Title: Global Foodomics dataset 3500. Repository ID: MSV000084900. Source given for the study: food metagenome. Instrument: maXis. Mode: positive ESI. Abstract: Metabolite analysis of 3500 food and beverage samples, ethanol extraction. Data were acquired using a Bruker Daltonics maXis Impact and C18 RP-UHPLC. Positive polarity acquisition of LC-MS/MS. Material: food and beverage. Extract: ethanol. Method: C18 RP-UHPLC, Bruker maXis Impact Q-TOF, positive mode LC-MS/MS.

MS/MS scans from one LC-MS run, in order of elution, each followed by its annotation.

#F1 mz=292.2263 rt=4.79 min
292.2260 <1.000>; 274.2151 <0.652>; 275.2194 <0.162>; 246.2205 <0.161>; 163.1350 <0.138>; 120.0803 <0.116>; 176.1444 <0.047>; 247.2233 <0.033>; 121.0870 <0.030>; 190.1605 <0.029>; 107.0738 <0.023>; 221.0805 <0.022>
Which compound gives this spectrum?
C18H30NO2+; most likely C18H29NO2 as [M+H]+. No structure assigned. Estimated probability 0.99.

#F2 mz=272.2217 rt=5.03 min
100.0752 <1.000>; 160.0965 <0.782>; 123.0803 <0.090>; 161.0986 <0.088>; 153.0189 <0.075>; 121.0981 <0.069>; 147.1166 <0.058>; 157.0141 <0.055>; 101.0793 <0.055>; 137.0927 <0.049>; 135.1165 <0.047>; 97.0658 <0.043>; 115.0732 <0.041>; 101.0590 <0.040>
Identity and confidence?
Fragment formulas: 160.0965 C7H14NO3+, 147.1166 C11H15+, 135.1165 C10H15+, 123.0803 C8H11O+, 101.0590 C5H9O2+, 100.0752 C5H10NO+. C15H30NO3+; most likely C15H29NO3 as [M+H]+. No structure assigned. Estimated probability 0.97.
Candidates for C15H29NO3 [M+H]+, with the chance of each: CCCCCCC(C)OC(=O)CCN1CCOCC1 (in silico) 10%; something else 90%

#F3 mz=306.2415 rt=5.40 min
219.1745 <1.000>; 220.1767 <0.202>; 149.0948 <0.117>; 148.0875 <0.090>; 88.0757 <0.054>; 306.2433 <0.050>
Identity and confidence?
Fragment formulas: 219.1745 C15H23O+, 149.0948 C10H13O+, 88.0757 C4H10NO+. The ion is C19H32NO2+. Class: Benzene and substituted derivatives. Estimated probability 1.00.

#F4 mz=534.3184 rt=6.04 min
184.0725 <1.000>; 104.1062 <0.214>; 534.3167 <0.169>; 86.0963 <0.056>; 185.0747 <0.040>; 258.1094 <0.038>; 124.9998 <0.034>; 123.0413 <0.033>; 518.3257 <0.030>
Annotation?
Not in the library, but it fragments like LPC 18:2 offset by +13.9793 = +O -H2. Ion C26H49NO8P+, neutral C26H48NO8P. Probably CH2 oxidized to a carbonyl; the site is not known. The scaffold is a hypothesis.

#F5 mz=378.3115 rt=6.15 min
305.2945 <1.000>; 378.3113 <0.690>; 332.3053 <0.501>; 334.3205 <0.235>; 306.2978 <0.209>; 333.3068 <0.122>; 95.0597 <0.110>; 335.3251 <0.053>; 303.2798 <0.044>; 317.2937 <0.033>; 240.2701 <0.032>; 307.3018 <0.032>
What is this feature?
C22H40N3O2+; most likely C22H39N3O2 as [M+H]+. No structure assigned. Estimated probability 0.97.
Candidates for C22H39N3O2 [M+H]+, with the chance of each: CCCCCCCCCCCCCCCC1NC(C(=O)O)Cc2[nH]cnc21 (in silico) 19%; something else 81%

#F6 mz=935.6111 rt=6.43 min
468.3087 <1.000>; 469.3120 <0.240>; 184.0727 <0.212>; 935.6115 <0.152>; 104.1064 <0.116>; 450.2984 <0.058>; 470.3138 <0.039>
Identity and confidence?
Peaks explained: 184.0727 C5H15NO4P+, 104.1064 C5H14NO+. The ion is C44H93N2O14P2+. Estimated probability 0.98.

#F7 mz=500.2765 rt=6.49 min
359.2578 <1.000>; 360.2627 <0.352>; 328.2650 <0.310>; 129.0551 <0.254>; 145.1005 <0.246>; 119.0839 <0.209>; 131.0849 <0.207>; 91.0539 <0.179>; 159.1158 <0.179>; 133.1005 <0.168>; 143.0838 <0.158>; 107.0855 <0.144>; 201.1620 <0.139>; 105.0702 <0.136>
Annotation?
The ion is C25H43NO7P+. Estimated probability 1.00.

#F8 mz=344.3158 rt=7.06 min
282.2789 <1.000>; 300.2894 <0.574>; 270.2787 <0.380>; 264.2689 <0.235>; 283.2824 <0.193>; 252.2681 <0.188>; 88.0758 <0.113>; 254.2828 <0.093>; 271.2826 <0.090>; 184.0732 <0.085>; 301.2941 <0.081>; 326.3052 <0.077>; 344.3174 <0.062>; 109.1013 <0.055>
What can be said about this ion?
C20H42NO3+; most likely C20H41NO3 as [M+H]+. No structure assigned. Estimated probability 0.76.

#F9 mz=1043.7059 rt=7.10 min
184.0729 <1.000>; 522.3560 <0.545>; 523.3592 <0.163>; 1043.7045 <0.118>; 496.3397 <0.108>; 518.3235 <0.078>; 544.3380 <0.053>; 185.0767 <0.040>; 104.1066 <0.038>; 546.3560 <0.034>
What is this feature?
The ion is C52H105N2O14P2+. Class: Glycerophospholipids. Estimated probability 0.90.

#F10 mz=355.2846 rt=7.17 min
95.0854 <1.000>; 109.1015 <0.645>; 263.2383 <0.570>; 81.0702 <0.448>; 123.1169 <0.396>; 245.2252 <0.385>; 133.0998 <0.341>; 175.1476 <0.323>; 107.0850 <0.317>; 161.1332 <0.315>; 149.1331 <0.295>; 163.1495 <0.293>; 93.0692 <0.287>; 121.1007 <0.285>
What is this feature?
The ion is C21H39O4+. Possibly formed in the source. Estimated probability 1.00.

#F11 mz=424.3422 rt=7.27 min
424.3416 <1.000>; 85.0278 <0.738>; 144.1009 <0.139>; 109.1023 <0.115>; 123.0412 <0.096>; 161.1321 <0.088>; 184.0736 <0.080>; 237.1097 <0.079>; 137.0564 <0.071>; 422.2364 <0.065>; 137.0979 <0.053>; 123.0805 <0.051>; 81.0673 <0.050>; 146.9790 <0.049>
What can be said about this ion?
Fragments: 144.1009 C7H14NO2+, 85.0278 C4H5O2+. The ion is C25H46NO4+. Class: Fatty Acyls. Estimated probability 0.99.

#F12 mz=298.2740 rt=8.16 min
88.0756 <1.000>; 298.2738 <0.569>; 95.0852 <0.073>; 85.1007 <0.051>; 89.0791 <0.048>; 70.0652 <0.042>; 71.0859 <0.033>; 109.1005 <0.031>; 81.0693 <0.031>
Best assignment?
C18H36NO2+; most likely C18H35NO2 as [M+H]+. No structure assigned. Estimated probability 0.85.
Candidates for C18H35NO2 [M+H]+, with the chance of each: 1-morpholin-4-yltetradecan-1-one, CCCCCCCCCCCCCC(=O)N1CCOCC1 36%; something else 64%
